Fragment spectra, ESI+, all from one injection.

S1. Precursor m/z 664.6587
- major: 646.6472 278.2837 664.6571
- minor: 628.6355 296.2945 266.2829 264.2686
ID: Likely formula C43H85NO3 ([M+H]+, ion C43H86NO3+). Retention 545 s.
Annotated peaks: 278.2837 C19H36N+; 296.2945 C19H38NO+; 628.6355 C43H82NO+; 646.6472 C43H84NO2+; 664.6571 C43H86NO3+ (precursor)

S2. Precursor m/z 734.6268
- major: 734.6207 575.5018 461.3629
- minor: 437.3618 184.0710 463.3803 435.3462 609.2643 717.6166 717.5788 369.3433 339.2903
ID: triacylglycerol; TG 42:3; C45H80O6; [M+NH4]+. Retention 550 s.
Annotated peaks: 435.3462 C27H47O4+; 437.3618 C27H49O4+; 461.3629 C29H49O4+; 463.3803 C29H51O4+; 575.5018 C37H67O4+

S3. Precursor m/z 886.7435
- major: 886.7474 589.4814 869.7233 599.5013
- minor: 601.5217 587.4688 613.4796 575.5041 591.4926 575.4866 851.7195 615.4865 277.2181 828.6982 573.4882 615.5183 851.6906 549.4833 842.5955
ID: Best ion formula, uncertain: C55H100NO7+. Retention 551 s.
Annotated peaks: 277.2181 C18H29O2+; 573.4882 C37H65O4+; 575.4866 C33H67O7+; 575.5041 C37H67O4+; 587.4688 C37H63O5+; 589.4814 C37H65O5+; 599.5013 C39H67O4+; 601.5217 C39H69O4+; 613.4796 C39H65O5+; 615.5183 C36H71O7+; 869.7233 C55H97O7+; 886.7474 C55H100NO7+ (precursor)

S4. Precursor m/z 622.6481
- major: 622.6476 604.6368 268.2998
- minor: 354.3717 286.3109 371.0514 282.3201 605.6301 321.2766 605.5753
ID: Likely formula C41H83NO2 ([M+H]+, ion C41H84NO2+). Retention 552 s.
Ranked candidates for C41H83NO2 [M+H]+: CCCCCCCCCCCCCCCCCCCCCCC(=O)NC(C)C(O)CCCCCCCCCCCCCCC (in silico), p=0.19; other, p=0.81
Annotated peaks: 268.2998 C18H38N+; 286.3109 C18H40NO+; 354.3717 C23H48NO+; 604.6368 C41H82NO+; 622.6476 C41H84NO2+ (precursor)

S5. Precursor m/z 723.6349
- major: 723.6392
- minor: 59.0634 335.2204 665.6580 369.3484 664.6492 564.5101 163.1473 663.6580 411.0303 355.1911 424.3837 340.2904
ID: Not annotated. Retention 555 s.

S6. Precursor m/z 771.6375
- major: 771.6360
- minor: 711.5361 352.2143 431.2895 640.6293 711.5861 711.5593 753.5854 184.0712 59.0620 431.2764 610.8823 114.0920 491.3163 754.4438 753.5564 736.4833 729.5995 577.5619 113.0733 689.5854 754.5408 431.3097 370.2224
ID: No confident match or formula. Retention 556 s.

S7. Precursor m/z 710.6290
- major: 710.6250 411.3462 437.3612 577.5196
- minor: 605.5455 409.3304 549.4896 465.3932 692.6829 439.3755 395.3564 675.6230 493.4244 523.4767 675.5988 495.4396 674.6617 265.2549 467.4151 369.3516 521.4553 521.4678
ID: [M+NH4]+ of TG 40:1, C43H80O6 (rule-based lipid annotation). Retention 558 s.
Annotated peaks: 369.3516 C27H45+; 409.3304 C25H45O4+; 411.3462 C25H47O4+; 437.3612 C27H49O4+; 439.3755 C27H51O4+; 465.3932 C29H53O4+; 493.4244 C31H57O4+; 495.4396 C31H59O4+; 549.4896 C35H65O4+; 577.5196 C37H69O4+; 710.6250 C43H84NO6+ (precursor)

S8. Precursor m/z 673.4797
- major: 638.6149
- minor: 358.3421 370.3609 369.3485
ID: No annotation. Retention 561 s.

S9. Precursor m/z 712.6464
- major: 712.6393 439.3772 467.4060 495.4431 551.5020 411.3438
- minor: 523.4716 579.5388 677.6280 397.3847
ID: [M+NH4]+ of TG 40:0, C43H82O6 (rule-based lipid annotation). Only the total of carbons and double bonds is known. Retention 573 s.
Annotated peaks: 439.3772 C27H51O4+; 495.4431 C31H59O4+; 523.4716 C33H63O4+; 551.5020 C35H67O4+; 712.6393 C43H86NO6+ (precursor)

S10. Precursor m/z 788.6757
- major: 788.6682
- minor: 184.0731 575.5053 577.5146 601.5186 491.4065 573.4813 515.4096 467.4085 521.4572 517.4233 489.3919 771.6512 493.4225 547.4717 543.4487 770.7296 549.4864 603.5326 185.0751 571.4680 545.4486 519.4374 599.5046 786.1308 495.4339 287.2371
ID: triacylglycerol; TG 46:4; C49H86O6; [M+NH4]+. Retention 574 s.
Annotated peaks: 287.2371 C20H31O+; 467.4085 C29H55O4+; 489.3919 C31H53O4+; 491.4065 C31H55O4+; 493.4225 C31H57O4+; 515.4096 C33H55O4+; 517.4233 C33H57O4+; 519.4374 C33H59O4+; 521.4572 C33H61O4+; 547.4717 C35H63O4+; 549.4864 C35H65O4+; 571.4680 C37H63O4+; 575.5053 C37H67O4+; 599.5046 C39H67O4+; 601.5186 C39H69O4+; 603.5326 C39H71O4+; 771.6512 C49H87O6+; 788.6682 C49H90NO6+ (precursor)

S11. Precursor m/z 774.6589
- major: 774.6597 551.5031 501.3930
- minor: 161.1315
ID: Likely formula C48H84O6 ([M+NH4]+, ion C48H88NO6+). Retention 579 s.
Ranked candidates for C48H84O6 [M+NH4]+: CCCCCCCCCCCCCCCC(=O)OCC(COC(=O)CCCCCCCCCCCCCCC)OC(=O)C(C)c1ccc(CC(C)C)cc1, p=0.30; CCCCCCCCCCCCCCCC(=O)OCC(COC(=O)C(C)c1ccc(CC(C)C)cc1)OC(=O)CCCCCCCCCCCCCCC (in silico), p=0.05; other, p=0.65
Annotated peaks: 161.1315 C12H17+; 501.3930 C32H53O4+; 551.5031 C35H67O4+; 774.6597 C48H88NO6+ (precursor)

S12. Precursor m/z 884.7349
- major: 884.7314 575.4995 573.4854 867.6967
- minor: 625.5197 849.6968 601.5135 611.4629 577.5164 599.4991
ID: The ion is C55H98NO7+. Class: Glycerolipids. Retention 579 s.
Annotated peaks: 573.4854 C37H65O4+; 575.4995 C37H67O4+; 577.5164 C37H69O4+; 611.4629 C39H63O5+; 625.5197 C41H69O4+; 849.6968 C55H93O6+; 884.7314 C55H98NO7+ (precursor)

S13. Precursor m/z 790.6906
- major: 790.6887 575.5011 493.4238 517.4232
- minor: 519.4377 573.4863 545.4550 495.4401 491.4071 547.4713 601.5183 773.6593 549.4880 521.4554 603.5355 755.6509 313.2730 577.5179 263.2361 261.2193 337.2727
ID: triacylglycerol; TG 46:3; C49H88O6; [M+NH4]+. Retention 583 s.
Annotated peaks: 313.2730 C19H37O3+; 491.4071 C31H55O4+; 493.4238 C31H57O4+; 495.4401 C31H59O4+; 517.4232 C33H57O4+; 519.4377 C33H59O4+; 521.4554 C33H61O4+; 545.4550 C35H61O4+; 547.4713 C35H63O4+; 549.4880 C35H65O4+; 573.4863 C37H65O4+; 575.5011 C37H67O4+; 601.5183 C39H69O4+; 603.5355 C39H71O4+; 755.6509 C49H87O5+; 790.6887 C49H92NO6+ (precursor)

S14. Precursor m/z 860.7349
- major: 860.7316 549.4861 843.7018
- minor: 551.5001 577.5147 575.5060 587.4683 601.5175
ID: Likely formula C53H94O7 ([M+NH4]+, ion C53H98NO7+). Retention 586 s.
Annotated peaks: 549.4861 C35H65O4+; 551.5001 C35H67O4+; 575.5060 C37H67O4+; 587.4683 C37H63O5+; 843.7018 C53H95O7+; 860.7316 C53H98NO7+ (precursor)

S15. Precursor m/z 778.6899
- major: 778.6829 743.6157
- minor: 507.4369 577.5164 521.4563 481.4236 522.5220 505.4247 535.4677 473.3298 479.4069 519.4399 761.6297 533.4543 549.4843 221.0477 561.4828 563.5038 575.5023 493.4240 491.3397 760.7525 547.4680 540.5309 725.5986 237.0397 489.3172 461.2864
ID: Level 4: C48H92NO6+. Retention 588 s.
Annotated peaks: 479.4069 C30H55O4+; 481.4236 C30H57O4+; 493.4240 C31H57O4+; 505.4247 C32H57O4+; 519.4399 C33H59O4+; 521.4563 C33H61O4+; 522.5220 C34H68NO2+; 533.4543 C34H61O4+; 549.4843 C35H65O4+; 563.5038 C36H67O4+; 575.5023 C37H67O4+; 577.5164 C37H69O4+; 778.6829 C48H92NO6+ (precursor)

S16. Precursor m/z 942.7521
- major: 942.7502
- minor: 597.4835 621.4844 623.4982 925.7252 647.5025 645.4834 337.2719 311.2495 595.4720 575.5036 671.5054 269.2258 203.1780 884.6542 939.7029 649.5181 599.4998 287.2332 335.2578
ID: Level 3: TG 58:11 | C61H96O6 | [M+NH4]+. Retention 590 s.
Annotated peaks: 203.1780 C15H23+; 269.2258 C20H29+; 337.2719 C21H37O3+; 575.5036 C37H67O4+; 595.4720 C39H63O4+; 597.4835 C39H65O4+; 621.4844 C41H65O4+; 645.4834 C43H65O4+; 647.5025 C43H67O4+; 649.5181 C43H69O4+; 671.5054 C45H67O4+; 925.7252 C61H97O6+; 942.7502 C61H100NO6+ (precursor)

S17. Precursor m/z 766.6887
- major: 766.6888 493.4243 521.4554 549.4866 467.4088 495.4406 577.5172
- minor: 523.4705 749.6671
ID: triacylglycerol; TG 44:1; C47H88O6; [M+NH4]+. Retention 591 s.
Annotated peaks: 467.4088 C29H55O4+; 493.4243 C31H57O4+; 495.4406 C31H59O4+; 521.4554 C33H61O4+; 523.4705 C33H63O4+; 549.4866 C35H65O4+; 577.5172 C37H69O4+; 766.6888 C47H92NO6+ (precursor)

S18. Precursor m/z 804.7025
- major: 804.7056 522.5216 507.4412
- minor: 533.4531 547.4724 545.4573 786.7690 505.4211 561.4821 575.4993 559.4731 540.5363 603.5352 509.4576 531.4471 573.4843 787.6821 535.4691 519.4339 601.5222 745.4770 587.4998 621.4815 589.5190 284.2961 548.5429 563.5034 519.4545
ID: The ion is C50H94NO6+. Class: Glycerolipids. Retention 591 s.
Annotated peaks: 284.2961 C18H38NO+; 507.4412 C32H59O4+; 509.4576 C32H61O4+; 522.5216 C34H68NO2+; 533.4531 C34H61O4+; 535.4691 C34H63O4+; 540.5363 C34H70NO3+; 545.4573 C35H61O4+; 547.4724 C35H63O4+; 548.5429 C36H70NO2+; 559.4731 C36H63O4+; 563.5034 C36H67O4+; 573.4843 C37H65O4+; 575.4993 C37H67O4+; 587.4998 C38H67O4+; 589.5190 C38H69O4+; 601.5222 C39H69O4+; 603.5352 C39H71O4+; 787.6821 C50H91O6+; 804.7056 C50H94NO6+ (precursor)

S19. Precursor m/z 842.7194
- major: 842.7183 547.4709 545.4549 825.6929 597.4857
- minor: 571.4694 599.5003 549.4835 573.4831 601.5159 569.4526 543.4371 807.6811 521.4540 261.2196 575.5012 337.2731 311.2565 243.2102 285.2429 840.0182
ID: Lipid: TG 50:5 (C53H92O6, [M+NH4]+). Retention 591 s.
Annotated peaks: 261.2196 C18H29O+; 337.2731 C21H37O3+; 521.4540 C33H61O4+; 543.4371 C35H59O4+; 545.4549 C35H61O4+; 547.4709 C35H63O4+; 569.4526 C37H61O4+; 571.4694 C37H63O4+; 575.5012 C37H67O4+; 597.4857 C39H65O4+; 599.5003 C39H67O4+; 601.5159 C39H69O4+; 807.6811 C53H91O5+; 825.6929 C53H93O6+; 842.7183 C53H96NO6+ (precursor)

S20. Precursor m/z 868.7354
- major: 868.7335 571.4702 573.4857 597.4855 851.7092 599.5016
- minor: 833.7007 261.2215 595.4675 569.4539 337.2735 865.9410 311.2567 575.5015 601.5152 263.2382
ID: Level 3: TG 52:6 | C55H94O6 | [M+NH4]+. Retention 592 s.
Annotated peaks: 261.2215 C18H29O+; 337.2735 C21H37O3+; 569.4539 C37H61O4+; 571.4702 C37H63O4+; 573.4857 C37H65O4+; 597.4855 C39H65O4+; 599.5016 C39H67O4+; 833.7007 C55H93O5+; 851.7092 C55H95O6+; 868.7335 C55H98NO6+ (precursor)

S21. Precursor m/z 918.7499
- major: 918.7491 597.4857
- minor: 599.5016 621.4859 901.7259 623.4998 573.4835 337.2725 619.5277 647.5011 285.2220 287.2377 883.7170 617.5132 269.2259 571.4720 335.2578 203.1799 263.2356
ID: triacylglycerol; TG 56:9; C59H96O6; [M+NH4]+. Retention 592 s.
Annotated peaks: 269.2259 C20H29+; 285.2220 C20H29O+; 287.2377 C20H31O+; 337.2725 C21H37O3+; 571.4720 C37H63O4+; 597.4857 C39H65O4+; 599.5016 C39H67O4+; 617.5132 C39H69O5+; 619.5277 C39H71O5+; 621.4859 C41H65O4+; 623.4998 C41H67O4+; 647.5011 C43H67O4+; 883.7170 C59H95O5+; 901.7259 C59H97O6+; 918.7491 C59H100NO6+ (precursor)

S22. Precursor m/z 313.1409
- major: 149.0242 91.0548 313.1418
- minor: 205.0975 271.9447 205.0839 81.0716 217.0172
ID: Benzyl butyl phthalate, CCCCOC(=O)c1ccccc1C(=O)OCc1ccccc1 or a close isomer (C19H20O4, [M+H]+). Retention 596 s.
Ranked candidates for C19H20O4 [M+H]+: Benzyl butyl phthalate, CCCCOC(=O)c1ccccc1C(=O)OCc1ccccc1, p=0.46; other, p=0.54
Annotated peaks: 91.0548 C7H7+; 149.0242 C8H5O3+; 313.1418 C19H21O4+ (precursor)

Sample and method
Species: Homo sapiens
This injection: material: fasted plasma; method: positive mode QTOF; clinical group: healthy control
Study: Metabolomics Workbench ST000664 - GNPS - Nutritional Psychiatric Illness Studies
